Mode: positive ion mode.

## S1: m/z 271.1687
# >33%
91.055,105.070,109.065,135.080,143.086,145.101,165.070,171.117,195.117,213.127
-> The ion is C18H23O2+. Retention 860 s.
Peak assignments: 91.055 = C7H7+; 105.070 = C8H9+; 109.065 = C7H9O+; 135.080 = C9H11O+; 143.086 = C11H11+; 145.101 = C11H13+; 171.117 = C13H15+; 195.117 = C15H15+ (C3H8O2 lost); 213.127 = C15H17O+ (C3H6O lost)

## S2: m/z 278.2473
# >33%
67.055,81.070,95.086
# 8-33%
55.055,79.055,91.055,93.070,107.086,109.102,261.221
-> The ion is C18H32NO+. Retention 861 s.
Peak assignments: 55.055 = C4H7+; 67.055 = C5H7+; 79.055 = C6H7+; 81.070 = C6H9+; 91.055 = C7H7+; 93.070 = C7H9+; 95.086 = C7H11+; 107.086 = C8H11+; 109.102 = C8H13+; 261.221 = C18H29O+ (NH3 lost)

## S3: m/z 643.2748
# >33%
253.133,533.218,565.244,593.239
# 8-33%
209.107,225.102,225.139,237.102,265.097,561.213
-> C35H39N4O8+; most likely C35H38N4O8 as [M+H]+. No structure assigned. Class: Tetrapyrroles and derivatives. Retention 874 s.
Peak assignments: 209.107 = C14H13N2+; 225.102 = C14H13N2O+; 225.139 = C15H17N2+; 253.133 = C16H17N2O+; 265.097 = C16H13N2O2+; 561.213 = C33H29N4O5+ (C2H10O3 lost); 593.239 = C34H33N4O6+ (CH6O2 lost)

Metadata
Organism: Arabidopsis thaliana
MS platform: Q Exactive
Setting: ambient light
Time: 1 h after wounding
Method: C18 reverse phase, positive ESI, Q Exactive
Genotype: sulfotransferase 2a mutant
Extract: methanol-water (1:1)
Material: leaves
Treatment: wounding
Study: Athaliana WT mutant 0-6h positive mode
MassIVE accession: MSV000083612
